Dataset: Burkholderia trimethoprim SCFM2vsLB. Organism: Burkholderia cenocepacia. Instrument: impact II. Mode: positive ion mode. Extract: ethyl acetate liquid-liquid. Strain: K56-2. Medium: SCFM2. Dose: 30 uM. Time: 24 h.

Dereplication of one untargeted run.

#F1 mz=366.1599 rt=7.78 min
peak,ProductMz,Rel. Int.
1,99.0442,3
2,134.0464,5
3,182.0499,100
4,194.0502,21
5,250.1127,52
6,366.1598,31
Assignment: C16H24N5O3S+; most likely C16H23N5O3S as [M+H]+. No structure assigned. Class: Purine nucleosides.
Annotated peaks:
134.0464 C5H4N5+
182.0499 C6H8N5S+ (loss of C10H16O3)
194.0502 C7H8N5S+ (loss of C9H16O3)
250.1127 C11H16N5S+ (loss of C5H8O3)
366.1598 precursor
Possible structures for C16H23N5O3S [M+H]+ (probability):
CSc1nc(NCC=C(C)C)c2ncn(C3CC(O)C(CO)O3)c2n1 (in silico) 0.19
none of these 0.81

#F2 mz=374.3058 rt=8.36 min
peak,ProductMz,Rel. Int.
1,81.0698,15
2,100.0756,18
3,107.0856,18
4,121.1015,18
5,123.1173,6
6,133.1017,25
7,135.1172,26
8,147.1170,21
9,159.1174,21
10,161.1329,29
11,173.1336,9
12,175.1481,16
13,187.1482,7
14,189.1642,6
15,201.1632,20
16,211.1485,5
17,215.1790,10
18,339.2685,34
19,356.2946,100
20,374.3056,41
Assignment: The ion is C24H40NO2+. Class: Steroids and steroid derivatives.
Annotated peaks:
81.0698 C6H9+
100.0756 C5H10NO+
107.0856 C8H11+
121.1015 C9H13+
123.1173 C9H15+
133.1017 C10H13+
135.1172 C10H15+
147.1170 C11H15+
159.1174 C12H15+
161.1329 C12H17+
173.1336 C13H17+
175.1481 C13H19+ (loss of C11H21NO2)
187.1482 C14H19+ (loss of C10H21NO2)
189.1642 C14H21+ (loss of C10H19NO2)
201.1632 C15H21+ (loss of C9H19NO2)
215.1790 C16H23+ (loss of C8H17NO2)
339.2685 C24H35O+ (loss of H2O + NH3)
356.2946 C24H38NO+ (loss of H2O)
374.3056 precursor

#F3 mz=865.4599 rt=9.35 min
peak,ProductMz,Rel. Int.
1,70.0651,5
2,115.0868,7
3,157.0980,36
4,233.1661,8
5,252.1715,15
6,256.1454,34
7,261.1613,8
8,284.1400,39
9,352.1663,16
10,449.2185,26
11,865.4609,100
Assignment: The ion is C47H61N8O8+. Class: Polypeptides.
Annotated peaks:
70.0651 C4H8N+
115.0868 C5H11N2O+
157.0980 C7H13N2O2+
233.1661 C14H21N2O+
252.1715 C13H22N3O2+
256.1454 C15H18N3O+
284.1400 C16H18N3O2+
865.4609 precursor

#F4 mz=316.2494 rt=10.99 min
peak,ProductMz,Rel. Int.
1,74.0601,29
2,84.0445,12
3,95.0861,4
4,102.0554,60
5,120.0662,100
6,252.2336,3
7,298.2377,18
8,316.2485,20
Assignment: The ion is C17H34NO4+. Class: Carboxylic acids and derivatives.
Annotated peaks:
74.0601 C3H8NO+
84.0445 C4H6NO+
102.0554 C4H8NO2+
120.0662 C4H10NO3+ (loss of C13H24O)
298.2377 C17H32NO3+ (loss of H2O)
316.2485 precursor

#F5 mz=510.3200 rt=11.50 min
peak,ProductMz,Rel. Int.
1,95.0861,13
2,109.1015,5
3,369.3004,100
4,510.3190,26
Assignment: The ion is C24H49NO8P+. Class: Glycerophospholipids.
Annotated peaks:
95.0861 C7H11+
109.1015 C8H13+
369.3004 C22H41O4+ (loss of C2H8NO4P)
510.3190 precursor

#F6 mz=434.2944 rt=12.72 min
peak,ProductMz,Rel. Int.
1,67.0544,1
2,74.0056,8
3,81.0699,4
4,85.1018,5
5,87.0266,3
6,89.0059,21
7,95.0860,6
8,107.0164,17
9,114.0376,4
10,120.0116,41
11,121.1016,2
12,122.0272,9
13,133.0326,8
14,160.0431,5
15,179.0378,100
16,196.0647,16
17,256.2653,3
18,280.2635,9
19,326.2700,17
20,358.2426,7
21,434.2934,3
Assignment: C22H44NO5S+; most likely C22H43NO5S as [M+H]+. No structure assigned. Class: Carboxylic acids and derivatives.
Annotated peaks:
74.0056 C2H4NS+
85.1018 C6H13+
89.0059 C3H5OS+
95.0860 C7H11+
107.0164 C3H7O2S+
120.0116 C3H6NO2S+
122.0272 C3H8NO2S+
133.0326 C5H9O2S+
160.0431 C6H10NO2S+
179.0378 C6H11O4S+
196.0647 C6H14NO4S+
280.2635 C18H34NO+ (loss of C4H10O4S)
326.2700 C19H36NO3+ (loss of C3H8O2S)
358.2426 C19H36NO3S+ (loss of C3H8O2)
434.2934 precursor
Possible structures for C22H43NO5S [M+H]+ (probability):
CCCCCCCCCCCCCCCC(=O)NC(CSCC(O)CO)C(=O)O 0.50
CCCCCCCCCCCCCCCC(=O)NC(CSC(CO)CO)C(=O)O 0.09
none of these 0.41

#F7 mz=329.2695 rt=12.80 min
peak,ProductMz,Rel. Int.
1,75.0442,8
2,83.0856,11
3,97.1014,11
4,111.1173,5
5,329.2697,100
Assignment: The ion is C19H37O4+.
Annotated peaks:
75.0442 C3H7O2+
83.0856 C6H11+
97.1014 C7H13+
111.1173 C8H15+
329.2697 precursor

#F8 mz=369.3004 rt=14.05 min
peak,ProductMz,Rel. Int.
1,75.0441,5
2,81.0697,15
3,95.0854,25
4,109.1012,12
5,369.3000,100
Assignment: The ion is C22H41O4+.
Annotated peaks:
75.0441 C3H7O2+
81.0697 C6H9+
95.0854 C7H11+
109.1012 C8H13+
369.3000 precursor

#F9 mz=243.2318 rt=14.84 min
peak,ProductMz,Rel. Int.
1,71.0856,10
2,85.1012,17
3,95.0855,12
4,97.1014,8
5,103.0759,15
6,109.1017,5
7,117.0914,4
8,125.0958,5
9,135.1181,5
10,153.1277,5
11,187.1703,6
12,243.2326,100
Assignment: C15H31O2+; most likely C15H30O2 as [M+H]+. No structure assigned.
Annotated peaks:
71.0856 C5H11+ (loss of C10H20O2)
85.1012 C6H13+ (loss of C9H18O2)
95.0855 C7H11+ (loss of C8H20O2)
97.1014 C7H13+ (loss of C8H18O2)
103.0759 C5H11O2+ (loss of C10H20)
109.1017 C8H13+ (loss of C7H18O2)
117.0914 C6H13O2+ (loss of C9H18)
125.0958 C8H13O+ (loss of C7H18O)
187.1703 C11H23O2+ (loss of C4H8)
243.2326 precursor

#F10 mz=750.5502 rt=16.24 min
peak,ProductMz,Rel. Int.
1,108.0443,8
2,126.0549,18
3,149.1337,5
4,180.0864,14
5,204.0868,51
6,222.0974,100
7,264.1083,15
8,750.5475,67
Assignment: The ion is C43H76NO9+. Class: Prenol lipids.
Annotated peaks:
108.0443 C6H6NO+
126.0549 C6H8NO2+
149.1337 C11H17+
180.0864 C6H14NO5+
204.0868 C8H14NO5+
222.0974 C8H16NO6+
264.1083 C10H18NO7+
750.5475 precursor

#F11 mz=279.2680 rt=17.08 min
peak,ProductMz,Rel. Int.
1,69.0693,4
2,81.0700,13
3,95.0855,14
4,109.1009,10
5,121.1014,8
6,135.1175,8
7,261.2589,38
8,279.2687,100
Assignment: The ion is C19H35O+.
Annotated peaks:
69.0693 C5H9+
81.0700 C6H9+ (loss of C13H26O)
95.0855 C7H11+ (loss of C12H24O)
109.1009 C8H13+ (loss of C11H22O)
121.1014 C9H13+ (loss of C10H22O)
135.1175 C10H15+ (loss of C9H20O)
261.2589 C19H33+ (loss of H2O)
279.2687 precursor

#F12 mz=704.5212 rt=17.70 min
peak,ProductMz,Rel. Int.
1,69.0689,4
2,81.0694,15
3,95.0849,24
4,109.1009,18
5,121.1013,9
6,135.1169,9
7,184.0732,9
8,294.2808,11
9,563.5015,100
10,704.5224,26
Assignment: The ion is C38H75NO8P+. Class: Glycerophospholipids.
Annotated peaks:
69.0689 C5H9+
81.0694 C6H9+
95.0849 C7H11+
109.1009 C8H13+
121.1013 C9H13+
135.1169 C10H15+
184.0732 C5H15NO4P+
294.2808 C19H36NO+
563.5015 C36H67O4+ (loss of C2H8NO4P)
704.5224 precursor

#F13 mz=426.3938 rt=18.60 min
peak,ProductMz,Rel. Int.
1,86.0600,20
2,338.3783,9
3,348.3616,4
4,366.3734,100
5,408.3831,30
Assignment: C26H52NO3+; most likely C26H51NO3 as [M+H]+. No structure assigned.
Annotated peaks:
86.0600 C4H8NO+
338.3783 C23H48N+ (loss of C3H4O3)
366.3734 C24H48NO+ (loss of C2H4O2)
408.3831 C26H50NO2+ (loss of H2O)
Possible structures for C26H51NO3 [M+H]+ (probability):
CCCCCCCCCCCCCCCCCCCCCC(=O)C(CO)NC(C)=O (in silico) 0.12
none of these 0.88
